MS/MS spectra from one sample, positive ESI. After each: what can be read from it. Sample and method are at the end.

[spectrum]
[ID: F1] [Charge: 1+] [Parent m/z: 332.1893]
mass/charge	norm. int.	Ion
126.022	1.00	C2H8NO3S+
316.285	0.20
95.086	0.18	C7H11+
81.070	0.17	C6H9+
109.102	0.12	C8H13+
189.164	0.11	C14H21+ (C2H9NO4S lost)
332.189	0.10	C16H30NO4S+ precursor
123.117	0.09	C9H15+
133.101	0.09	C10H13+ (C6H17NO4S lost)
207.174	0.08	C14H23O+ (C2H7NO3S lost)
119.086	0.08	C9H11+
298.274	0.07
107.086	0.06	C8H11+
280.264	0.06
Assignment: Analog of FA 18:2 amide of taurine; mass difference -56.0626, -C4H8. So [M+H]+ of C16H29NO4S. Most simply C4H8 fewer (shorter chain), position undetermined. The link is tentative. It comes off at 4.5 min.

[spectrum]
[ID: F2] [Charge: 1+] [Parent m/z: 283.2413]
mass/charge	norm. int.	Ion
283.243	1.00	C21H31+ precursor
159.117	0.53	C12H15+ (C9H16 lost)
95.086	0.41	C7H11+ (C14H20 lost)
133.101	0.38	C10H13+ (C11H18 lost)
145.103	0.33
147.117	0.32	C11H15+ (C10H16 lost)
173.135	0.30
81.071	0.28
149.133	0.22	C11H17+ (C10H14 lost)
107.086	0.22	C8H11+ (C13H20 lost)
121.102	0.22	C9H13+ (C12H18 lost)
187.148	0.21	C14H19+ (C7H12 lost)
135.117	0.20	C10H15+ (C11H16 lost)
109.102	0.20	C8H13+ (C13H18 lost)
Assignment: Ion formula C21H31+; adduct and structure open. It comes off at 4.5 min.
Candidates for C21H34O2 [M+H-2H2O]+, with the chance of each: C=CC1CCC2C3C(O)CC4CC(O)CCC4(C)C3CCC12C (0.08) | C=CC1CCC2C3CCC4CC(O)CCC4(C)C3CC(O)C12C (0.08) | not listed (0.84)

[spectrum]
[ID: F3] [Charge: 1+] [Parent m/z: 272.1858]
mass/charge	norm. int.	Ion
195.138	1.00	C12H19O2+ (C2H7NO2 lost)
255.159	0.57	C14H23O4+ (NH3 lost)
196.141	0.16
256.162	0.12
109.102	0.07	C8H13+ (C6H13NO4 lost)
151.148	0.06	C11H19+ (C3H7NO4 lost)
139.075	0.06	C8H11O2+ (C6H15NO2 lost)
149.133	0.05	C11H17+ (C3H9NO4 lost)
137.096	0.03
167.143	0.03
193.159	0.03
191.143	0.02
95.086	0.02
237.149	0.02
Assignment: Ion formula C14H26NO4+; adduct and structure open. It comes off at 4.2 min.

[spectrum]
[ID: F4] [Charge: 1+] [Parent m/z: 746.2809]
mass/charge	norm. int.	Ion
147.044	1.00	C9H7O2+
383.149	0.57	C22H23O6+
384.152	0.15
351.123	0.10	C21H19O5+
148.048	0.09
167.070	0.08	C9H11O3+
119.049	0.07	C8H7O+
177.055	0.06	C10H9O3+
229.086	0.06	C14H13O3+
368.124	0.06
291.101	0.05	C19H15O3+
231.102	0.05	C14H15O3+
323.127	0.04	C20H19O4+
337.105	0.04
Assignment: Likely formula C40H40O13 ([M+NH4]+, ion C40H44NO13+). It comes off at 4.4 min.
Candidates for C40H40O13 [M+NH4]+, with the chance of each: COc1cc(C2OC(c3cc(OC)c(O)c(OC)c3)C(COC(=O)C=Cc3ccc(O)cc3)C2COC(=O)C=Cc2ccc(O)cc2)cc(OC)c1O (0.30) | COc1cc(C2OC(c3cc(OC)c(O)c(OC)c3)C(COC(=O)C=Cc3ccc(O)cc3)C2COC(=O)C=Cc2ccc(O)cc2)cc(CO)c1O (0.07) | not listed (0.63)

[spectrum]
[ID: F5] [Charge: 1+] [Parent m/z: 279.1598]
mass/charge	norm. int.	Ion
95.086	1.00	C7H11+ (C9H12O4 lost)
81.070	1.00	C6H9+ (C10H14O4 lost)
279.162	0.93	C16H23O4+ precursor
111.044	0.87	C6H7O2+ (C10H16O2 lost)
107.086	0.66	C8H11+ (C8H12O4 lost)
243.142	0.62
121.102	0.54	C9H13+ (C7H10O4 lost)
131.087	0.51
93.070	0.50	C7H9+ (C9H14O4 lost)
105.070	0.50	C8H9+ (C8H14O4 lost)
215.143	0.49	C15H19O+ (CH2O2 + H2O lost)
261.148	0.48	C16H21O3+ (H2O lost)
233.153	0.41	C15H21O2+ (CH2O2 lost)
91.056	0.40
Assignment: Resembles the [M+H-H2O]+ spectrum of 12,15-dihydroxy-7-methyl-8-oxabicyclo[11.3.0]hexadeca-2,10-dien-9-one (CC1CCCC=CC2CC(O)CC2C(O)C=CC(=O)O1, m/z 263.1642); the precursor differs by +O. That gives C16H23O4+. Likely change: an extra oxygen (hydroxylated or oxidized form). The scaffold is a hypothesis. It comes off at 4.5 min.

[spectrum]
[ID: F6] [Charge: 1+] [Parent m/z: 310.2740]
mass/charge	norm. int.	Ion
292.263	1.00	C19H34NO+ (H2O lost)
310.274	0.72	C19H36NO2+ precursor
293.267	0.25
95.086	0.16	C7H11+
293.213	0.15
274.253	0.14	C19H32N+ (2 H2O lost)
93.070	0.14	C7H9+
81.071	0.13
109.102	0.10	C8H13+
124.076	0.09	C7H10NO+ (C12H26O lost)
264.269	0.08	C18H34N+ (CH2O2 lost)
121.101	0.08	C9H13+ (C10H23NO2 lost)
275.206	0.08
99.081	0.08	C6H11O+
Assignment: Ion formula C19H36NO2+; adduct and structure open. It comes off at 4.7 min.

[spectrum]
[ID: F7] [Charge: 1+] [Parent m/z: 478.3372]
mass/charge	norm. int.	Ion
460.326	1.00	C24H46NO7+ (H2O lost)
206.102	0.94	C8H16NO5+
442.316	0.59	C24H44NO6+ (2 H2O lost)
340.284	0.44	C20H38NO3+ (C4H10O5 lost)
461.331	0.34
478.335	0.32	C24H48NO8+ precursor
86.061	0.31	C4H8NO+
97.030	0.30
84.045	0.25	C4H6NO+
186.079	0.24
424.305	0.23
443.319	0.20
188.094	0.19
81.071	0.16
Assignment: Likely formula C24H47NO8 ([M+H]+, ion C24H48NO8+). It comes off at 4.3 min.

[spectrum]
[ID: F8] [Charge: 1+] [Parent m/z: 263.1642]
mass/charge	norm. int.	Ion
199.148	1.00	C15H19+ (CH2O2 + H2O lost)
245.154	0.77	C16H21O2+ (H2O lost)
217.159	0.62	C15H21O+ (CH2O2 lost)
263.164	0.62	C16H23O3+ precursor
158.081	0.59
81.070	0.52	C6H9+ (C10H14O3 lost)
131.086	0.49	C10H11+ (C6H12O3 lost)
105.070	0.47	C8H9+ (C8H14O3 lost)
95.086	0.43	C7H11+ (C9H12O3 lost)
157.103	0.43
119.086	0.42	C9H11+ (C7H12O3 lost)
185.135	0.40
93.070	0.36	C7H9+ (C9H14O3 lost)
143.086	0.35	C11H11+ (C5H12O3 lost)
Assignment: Ion formula C16H23O3+; adduct and structure open. It comes off at 4.0 min.

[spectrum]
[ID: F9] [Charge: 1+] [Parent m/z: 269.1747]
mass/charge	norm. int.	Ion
251.164	1.00	C15H23O3+ (H2O lost)
141.055	0.25	C7H9O3+ (C8H16O lost)
252.168	0.20
153.055	0.20	C8H9O3+ (C7H16O lost)
99.045	0.19	C5H7O2+ (C10H18O2 lost)
149.133	0.17	C11H17+ (C4H8O4 lost)
81.070	0.14	C6H9+ (C9H16O4 lost)
93.070	0.14	C7H9+ (C8H16O4 lost)
95.086	0.13	C7H11+ (C8H14O4 lost)
125.024	0.12	C6H5O3+ (C9H20O lost)
109.103	0.10
107.086	0.10	C8H11+ (C7H14O4 lost)
135.117	0.10	C10H15+ (C5H10O4 lost)
205.159	0.10	C14H21O+ (CH2O2 + H2O lost)
Assignment: Likely formula C15H24O4 ([M+H]+, ion C15H25O4+). It comes off at 4.4 min.
Candidates for C15H24O4 [M+H]+, with the chance of each: CCCCCCCC(O)Cc1cc(O)c(C)c(=O)o1 (in silico) (0.20) | 4-hydroxy-6-(7-hydroxy-7-methyloctyl)-3-methylpyran-2-one, Cc1c(O)cc(CCCCCCC(C)(C)O)oc1=O (0.08) | not listed (0.72)

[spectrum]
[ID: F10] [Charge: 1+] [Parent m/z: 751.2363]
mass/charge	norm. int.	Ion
751.236	1.00	C40H40NaO13+ precursor
147.044	0.23	C9H7O2+
177.055	0.16	C10H9O3+
145.029	0.04	C9H5O2+
409.169	0.04
148.049	0.03
630.277	0.03
646.244	0.02	C36H38O11+•
318.977	0.02
109.103	0.02
Assignment: Likely formula C40H40O13 ([M+Na]+, ion C40H40NaO13+). Another ion of the same compound would help confirm this. It comes off at 4.5 min.

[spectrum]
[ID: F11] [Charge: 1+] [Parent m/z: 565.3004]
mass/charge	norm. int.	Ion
299.237	1.00	C21H31O+
265.085	0.49	C17H13O3+
281.226	0.44	C21H29+
147.044	0.40	C9H7O2+
300.240	0.32
127.039	0.29	C6H7O3+
317.247	0.29	C21H33O2+
95.087	0.28
291.070	0.28
97.066	0.27
121.066	0.25
109.066	0.24
149.098	0.22
85.030	0.19
Assignment: Ion formula C30H45O10+; adduct and structure open. It comes off at 4.0 min.

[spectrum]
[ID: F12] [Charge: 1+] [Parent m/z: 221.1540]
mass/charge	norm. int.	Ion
221.153	1.00	C14H21O2+ precursor
161.132	0.77	C12H17+ (C2H4O2 lost)
119.086	0.71	C9H11+ (C5H10O2 lost)
175.148	0.53	C13H19+ (CH2O2 lost)
203.146	0.47
121.101	0.41	C9H13+ (C5H8O2 lost)
93.071	0.34	C7H9+ (C7H12O2 lost)
185.133	0.32	C14H17+ (2 H2O lost)
81.071	0.31	C6H9+ (C8H12O2 lost)
105.070	0.30	C8H9+ (C6H12O2 lost)
107.087	0.28
147.119	0.23
91.056	0.23
133.103	0.22
Assignment: Ion formula C14H21O2+; adduct and structure open. It comes off at 4.2 min.

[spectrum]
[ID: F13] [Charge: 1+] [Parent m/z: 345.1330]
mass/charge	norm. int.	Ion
313.107	1.00	C18H17O5+ (CH4O lost)
314.111	0.34
295.097	0.17	C18H15O4+ (CH6O2 lost)
131.049	0.15	C9H7O+
191.070	0.15	C11H11O3+ (C8H10O3 lost)
285.112	0.11	C17H17O4+ (C2H4O2 lost)
253.085	0.08
267.106	0.05
81.071	0.05
123.118	0.05
225.094	0.05
270.092	0.05
281.085	0.05
299.094	0.04	C17H15O5+ (C2H6O lost)
Assignment: Ion formula C19H21O6+; adduct and structure open. It comes off at 4.4 min.

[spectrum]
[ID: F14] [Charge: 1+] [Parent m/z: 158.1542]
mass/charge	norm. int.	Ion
158.154	1.00	C9H20NO+ precursor
102.092	0.40	C5H12NO+ (C4H8 lost)
86.061	0.08	C4H8NO+ (C5H12 lost)
125.003	0.06
128.951	0.04
146.963	0.04
97.008	0.03
135.945	0.03
106.993	0.02
131.086	0.02
103.096	0.02
113.965	0.02
87.045	0.02
153.956	0.02
Assignment: Likely formula C9H19NO ([M+H]+, ion C9H20NO+). It comes off at 4.0 min.

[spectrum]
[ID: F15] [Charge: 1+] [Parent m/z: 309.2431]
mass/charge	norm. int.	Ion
277.216	1.00	C18H29O2+ (CH4O lost)
107.086	0.68	C8H11+
95.086	0.67	C7H11+
81.070	0.65	C6H9+
93.070	0.56	C7H9+
99.082	0.47
151.112	0.47	C10H15O+ (C9H18O2 lost)
97.102	0.42	C7H13+
135.117	0.41	C10H15+ (C9H18O3 lost)
125.096	0.40	C8H13O+ (C11H20O2 lost)
79.056	0.38
109.103	0.37
105.071	0.36
121.103	0.34
Assignment: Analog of FA 18:3;O; mass difference +14.0157, +CH2. Likely C19H32O3, observed as [M+H]+. The scaffold is a hypothesis. It comes off at 4.5 min.

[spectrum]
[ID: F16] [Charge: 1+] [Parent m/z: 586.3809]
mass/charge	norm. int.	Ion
131.070	1.00	C6H11O3+
177.055	0.15	C10H9O3+
103.076	0.12	C5H11O2+
323.091	0.07
132.075	0.07
117.091	0.06	C6H13O2+
145.028	0.06	C9H5O2+
189.112	0.05	C9H17O4+
447.349	0.03
295.101	0.02
175.135	0.02
178.061	0.02
147.046	0.02
247.157	0.01
Assignment: Likely formula C27H52O12 ([M+NH4]+, ion C27H56NO12+). It comes off at 4.3 min.

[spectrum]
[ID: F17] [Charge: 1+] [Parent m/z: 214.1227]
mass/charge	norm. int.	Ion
214.123	1.00	C14H16NO+ precursor
109.053	0.11	C6H7NO+•
108.045	0.08	C6H6NO+ (C8H10 lost)
120.081	0.07	C8H10N+ (C6H6O lost)
121.089	0.05	C8H11N+•
95.086	0.03	C7H11+ (C7H5NO lost)
109.102	0.03	C8H13+ (C6H3NO lost)
81.071	0.02
169.161	0.02
199.101	0.02
83.087	0.02
88.077	0.01	C4H10NO+ (C10H6 lost)
84.082	0.01
79.055	0.01
Assignment: Likely formula C14H15NO ([M+H]+, ion C14H16NO+). It comes off at 4.7 min.
Candidates for C14H15NO [M+H]+, with the chance of each: 4-(2,6-dimethylanilino)phenol, Cc1cccc(C)c1Nc1ccc(O)cc1 (0.12) | 4-(3,5-dimethylanilino)phenol, Cc1cc(C)cc(Nc2ccc(O)cc2)c1 (0.07) | 4-(3,4-dimethylanilino)phenol, Cc1ccc(Nc2ccc(O)cc2)cc1C (0.04) | not listed (0.77)

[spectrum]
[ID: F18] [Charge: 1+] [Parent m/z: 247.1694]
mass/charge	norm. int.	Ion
201.164	1.00	C15H21+ (CH2O2 lost)
229.159	0.83	C16H21O+ (H2O lost)
247.169	0.64	C16H23O2+ precursor
95.086	0.60	C7H11+ (C9H12O2 lost)
119.086	0.40	C9H11+ (C7H12O2 lost)
131.086	0.39	C10H11+ (C6H12O2 lost)
187.148	0.38	C14H19+ (C2H4O2 lost)
145.101	0.34	C11H13+ (C5H10O2 lost)
81.071	0.32	C6H9+ (C10H14O2 lost)
105.070	0.28	C8H9+ (C8H14O2 lost)
133.101	0.27	C10H13+ (C6H10O2 lost)
211.148	0.25	C16H19+ (2 H2O lost)
161.132	0.24	C12H17+ (C4H6O2 lost)
202.167	0.23
Assignment: Ion formula C16H23O2+; adduct and structure open. It comes off at 4.3 min.

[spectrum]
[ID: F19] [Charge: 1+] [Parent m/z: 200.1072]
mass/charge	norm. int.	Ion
200.107	1.00	C13H14NO+ precursor
109.053	0.19	C6H7NO+•
108.045	0.08	C6H6NO+ (C7H8 lost)
106.065	0.07	C7H8N+ (C6H6O lost)
107.074	0.02	C7H9N+•
110.056	0.01
185.083	0.01
183.081	0.01
128.143	0.01
Assignment: Likely formula C13H13NO ([M+H]+, ion C13H14NO+). Likely class: Benzene and substituted derivatives. It comes off at 4.4 min.

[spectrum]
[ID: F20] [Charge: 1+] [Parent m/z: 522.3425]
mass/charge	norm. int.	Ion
236.149	1.00	C10H22NO5+
504.332	0.64	C29H46NO6+ (H2O lost)
505.335	0.26
522.341	0.16	C29H48NO7+ precursor
237.153	0.13
486.322	0.08	C29H44NO5+ (2 H2O lost)
135.081	0.06	C9H11O+
144.102	0.06	C7H14NO2+
331.199	0.05
119.086	0.05	C9H11+
218.139	0.05	C10H20NO4+
105.070	0.05	C8H9+
81.071	0.04	C6H9+
159.081	0.04
Assignment: Best ion formula, uncertain: C29H48NO7+. Another ion of the same compound would help confirm this. It comes off at 4.3 min.

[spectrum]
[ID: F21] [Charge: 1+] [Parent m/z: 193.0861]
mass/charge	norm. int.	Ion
161.060	1.00	C10H9O2+ (CH4O lost)
133.065	0.62	C9H9O+ (C2H4O2 lost)
105.070	0.45	C8H9+ (C3H4O3 lost)
162.063	0.13
193.086	0.10	C11H13O3+ precursor
134.068	0.08
135.044	0.08	C8H7O2+ (C3H6O lost)
115.055	0.07	C9H7+ (C2H6O3 lost)
106.074	0.05
143.061	0.03
103.055	0.03
177.055	0.03
79.055	0.02
91.055	0.02
Assignment: Ion formula C11H13O3+; adduct and structure open. Likely class: Phenols. It comes off at 4.3 min.

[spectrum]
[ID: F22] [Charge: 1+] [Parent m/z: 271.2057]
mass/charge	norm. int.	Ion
271.205	1.00	C19H27O+ precursor
253.195	0.73	C19H25+ (H2O lost)
109.065	0.25	C7H9O+ (C12H18 lost)
147.117	0.24	C11H15+ (C8H12O lost)
229.195	0.19	C17H25+ (C2H2O lost)
254.198	0.18
95.086	0.14	C7H11+ (C12H16O lost)
161.132	0.14	C12H17+ (C7H10O lost)
159.117	0.13	C12H15+ (C7H12O lost)
213.163	0.11	C16H21+ (C3H6O lost)
109.102	0.10	C8H13+ (C11H14O lost)
123.081	0.09	C8H11O+ (C11H16 lost)
81.071	0.09	C6H9+ (C13H18O lost)
175.148	0.08	C13H19+ (C6H8O lost)
Assignment: Ion formula C19H27O+; adduct and structure open. Likely class: Steroids and steroid derivatives. It comes off at 4.1 min.

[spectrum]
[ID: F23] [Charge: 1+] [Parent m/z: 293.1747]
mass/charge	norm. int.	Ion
135.081	1.00	C9H11O+ (C8H14O3 lost)
105.070	0.60	C8H9+ (C9H16O4 lost)
81.071	0.47	C6H9+
119.086	0.46	C9H11+ (C8H14O4 lost)
275.164	0.45	C17H23O3+ (H2O lost)
97.065	0.40	C6H9O+ (C11H16O3 lost)
111.081	0.37	C7H11O+ (C10H14O3 lost)
91.055	0.35	C7H7+
95.086	0.34	C7H11+ (C10H14O4 lost)
151.112	0.32	C10H15O+ (C7H10O3 lost)
137.096	0.31	C9H13O+ (C8H12O3 lost)
79.055	0.30	C6H7+
93.070	0.30	C7H9+
293.179	0.29	C17H25O4+ precursor
Assignment: Ion formula C17H25O4+; adduct and structure open. It comes off at 4.5 min.

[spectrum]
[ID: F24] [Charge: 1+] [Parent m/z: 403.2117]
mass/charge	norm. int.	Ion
139.039	1.00	C7H7O3+
403.209	0.67	C23H31O6+ precursor
297.148	0.49	C19H21O3+ (C4H10O3 lost)
89.060	0.38
143.085	0.37	C11H11+
285.148	0.35	C18H21O3+ (C5H10O3 lost)
83.050	0.30	C5H7O+
315.158	0.27	C19H23O4+ (C4H8O2 lost)
167.071	0.21	C9H11O3+
193.086	0.20	C11H13O3+
81.071	0.20
191.070	0.18	C11H11O3+
95.087	0.17
109.065	0.17	C7H9O+
Assignment: Putatively Citreoviridin (C23H30O6, [M+H]+): COc1cc(=O)oc(C=CC=CC=CC(C)=CC2(C)OC(C)C(C)(O)C2O)c1C The spectrum does not separate it from Citreoviridin 1b (COc1cc(C=CC=CC=CC(C)=CC2(C)OC(C)C(C)(O)C2O)oc(=O)c1C). Compound class: Pyrans. It comes off at 4.4 min.

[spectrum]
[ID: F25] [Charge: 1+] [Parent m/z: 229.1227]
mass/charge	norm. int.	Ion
135.044	1.00	C8H7O2+ (C7H10 lost)
229.123	0.68	C15H17O2+ precursor
149.060	0.50	C9H9O2+ (C6H8 lost)
109.102	0.36	C8H13+ (C7H4O2 lost)
143.086	0.34	C11H11+ (C4H6O2 lost)
193.122	0.30
95.086	0.30	C7H11+ (C8H6O2 lost)
211.136	0.30
105.070	0.24	C8H9+ (C7H8O2 lost)
91.055	0.23	C7H7+ (C8H10O2 lost)
81.070	0.21	C6H9+ (C9H8O2 lost)
81.034	0.20	C5H5O+ (C10H12O lost)
83.086	0.20	C6H11+ (C9H6O2 lost)
157.101	0.17	C12H13+ (C3H4O2 lost)
Assignment: Ion formula C15H17O2+; adduct and structure open. It comes off at 4.1 min.

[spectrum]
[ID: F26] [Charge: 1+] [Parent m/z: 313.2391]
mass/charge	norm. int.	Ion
295.227	1.00	C18H31O3+ (H2O lost)
277.216	0.91	C18H29O2+ (2 H2O lost)
81.070	0.84	C6H9+
95.086	0.82	C7H11+
121.102	0.69	C9H13+ (C9H20O4 lost)
109.102	0.65	C8H13+
283.096	0.65
93.070	0.53	C7H9+
137.096	0.43	C9H13O+ (C9H20O3 lost)
107.086	0.43	C8H11+
135.117	0.43	C10H15+ (C8H18O4 lost)
97.103	0.40
79.055	0.39	C6H7+
119.086	0.35	C9H11+ (C9H22O4 lost)
Assignment: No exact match. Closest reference: FA 18:2;O3 ([M+H-H2O]+ 311.2217), shifted by +2.0157 (+H2). That gives C18H33O4+. The scaffold is a hypothesis. It comes off at 4.5 min.

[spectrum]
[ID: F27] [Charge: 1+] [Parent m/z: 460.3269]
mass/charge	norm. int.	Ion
424.306	1.00	C24H42NO5+ (2 H2O lost)
442.316	0.42	C24H44NO6+ (H2O lost)
425.309	0.35
394.295	0.33	C23H40NO4+ (CH6O3 lost)
406.295	0.31	C24H40NO4+ (3 H2O lost)
119.086	0.28	C9H11+
262.253	0.16	C18H32N+ (C6H14O7 lost)
443.320	0.14
280.263	0.14	C18H34NO+ (C6H12O6 lost)
81.071	0.14	C6H9+
304.263	0.14
460.326	0.13	C24H46NO7+ precursor
274.253	0.13
95.086	0.12	C7H11+
Assignment: Ion formula C24H46NO7+; adduct and structure open. It comes off at 4.7 min.

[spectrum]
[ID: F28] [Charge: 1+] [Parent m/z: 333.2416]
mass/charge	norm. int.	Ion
333.242	1.00	C21H33O3+ precursor
109.065	0.65	C7H9O+
97.065	0.60	C6H9O+
297.221	0.28	C21H29O+ (2 H2O lost)
271.210	0.26
201.164	0.14	C15H21+ (C6H12O3 lost)
315.237	0.13
162.055	0.12
95.087	0.12
172.039	0.12
81.071	0.11	C6H9+
253.195	0.11	C19H25+ (C2H8O3 lost)
133.101	0.11	C10H13+
147.117	0.09	C11H15+ (C10H18O3 lost)
Assignment: Likely formula C21H32O3 ([M+H]+, ion C21H33O3+). Likely class: Steroids and steroid derivatives. It comes off at 4.1 min.
Candidates for C21H32O3 [M+H]+, with the chance of each: CC(O)C1(O)CCC2C3CCC4=CC(=O)CCC4(C)C3CCC21C (0.18) | CC(O)C1C(O)CC2C3CCC4=CC(=O)CCC4(C)C3CCC21C (0.08) | CC(O)C1CCC2C3CCC4=CC(=O)CCC4(C)C3CCC12CO (0.05) | not listed (0.69)

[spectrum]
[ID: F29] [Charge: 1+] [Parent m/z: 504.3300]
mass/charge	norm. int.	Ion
236.149	1.00	C10H22NO5+
504.332	0.54	C29H46NO6+ precursor
419.240	0.16
237.152	0.15
135.081	0.08	C9H11O+
159.081	0.08	C11H11O+
81.071	0.07	C6H9+
354.190	0.07	C18H28NO6+ (C11H18 lost)
486.322	0.06	C29H44NO5+ (H2O lost)
123.055	0.06
119.086	0.06	C9H11+
105.070	0.06	C8H9+
218.142	0.05
144.102	0.05	C7H14NO2+
Assignment: Ion formula C29H46NO6+; adduct and structure open. It comes off at 4.3 min.

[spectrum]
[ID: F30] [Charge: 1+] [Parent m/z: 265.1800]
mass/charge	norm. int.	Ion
201.164	1.00	C15H21+ (CH2O2 + H2O lost)
95.086	0.81	C7H11+ (C9H14O3 lost)
229.159	0.60	C16H21O+ (2 H2O lost)
119.086	0.51	C9H11+ (C7H14O3 lost)
81.070	0.42	C6H9+ (C10H16O3 lost)
131.086	0.41	C10H11+ (C6H14O3 lost)
105.070	0.38	C8H9+ (C8H16O3 lost)
133.101	0.37	C10H13+ (C6H12O3 lost)
145.101	0.35	C11H13+ (C5H12O3 lost)
247.169	0.31	C16H23O2+ (H2O lost)
133.065	0.30	C9H9O+ (C7H16O2 lost)
211.148	0.29	C16H19+ (3 H2O lost)
159.117	0.27	C12H15+ (C4H10O3 lost)
161.132	0.27	C12H17+ (C4H8O3 lost)
Assignment: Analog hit: 12,15-dihydroxy-7-methyl-8-oxabicyclo[11.3.0]hexadeca-2,10-dien-9-one | CC1CCCC=CC2CC(O)CC2C(O)C=CC(=O)O1 | [M+H-H2O]+ | delta +2.0157 | +H2. That gives C16H25O3+. Treat the relationship as a lead only. It comes off at 4.3 min.

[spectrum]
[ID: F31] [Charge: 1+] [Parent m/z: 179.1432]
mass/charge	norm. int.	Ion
179.143	1.00	C12H19O+ precursor
161.132	0.88	C12H17+ (H2O lost)
95.086	0.37	C7H11+ (C5H8O lost)
119.086	0.37	C9H11+ (C3H8O lost)
135.117	0.31	C10H15+ (C2H4O lost)
133.101	0.24	C10H13+ (C2H6O lost)
81.070	0.23	C6H9+ (C6H10O lost)
105.070	0.22	C8H9+ (C4H10O lost)
93.070	0.20	C7H9+ (C5H10O lost)
121.101	0.19	C9H13+ (C3H6O lost)
91.055	0.15	C7H7+ (C5H12O lost)
162.136	0.15
107.086	0.13	C8H11+ (C4H8O lost)
150.055	0.11
Assignment: Ion formula C12H19O+; adduct and structure open. It comes off at 4.3 min.

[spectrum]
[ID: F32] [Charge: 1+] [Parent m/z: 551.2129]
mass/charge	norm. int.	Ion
213.127	1.00	C15H17O+
214.131	0.19
107.051	0.06
231.138	0.06	C15H19O2+
185.132	0.05	C14H17+
236.153	0.04
157.103	0.04
141.020	0.04
85.030	0.04
143.088	0.03
375.187	0.03
210.152	0.03
105.072	0.03
211.114	0.03
Assignment: Ion formula C27H35O12+; adduct and structure open. It comes off at 4.6 min.

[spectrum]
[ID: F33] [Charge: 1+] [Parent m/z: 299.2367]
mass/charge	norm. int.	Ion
281.226	1.00	C21H29+ (H2O lost)
161.133	0.62	C12H17+ (C9H14O lost)
299.237	0.49	C21H31O+ precursor
85.065	0.41	C5H9O+
159.117	0.31	C12H15+ (C9H16O lost)
147.119	0.28
149.133	0.28	C11H17+ (C10H14O lost)
81.071	0.27	C6H9+
135.117	0.24	C10H15+ (C11H16O lost)
282.235	0.22	C21H30+•
131.087	0.21
95.086	0.21	C7H11+
175.148	0.20	C13H19+ (C8H12O lost)
158.997	0.19
Assignment: Ion formula C21H31O+; adduct and structure open. It comes off at 4.0 min.

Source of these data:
Sample origin: Zea mays
Instrument: Q-Exactive
Sample: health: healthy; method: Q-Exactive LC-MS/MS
Study: 3D-Maize I
Tags: Maize, Metabolomics, LC-MS/MS
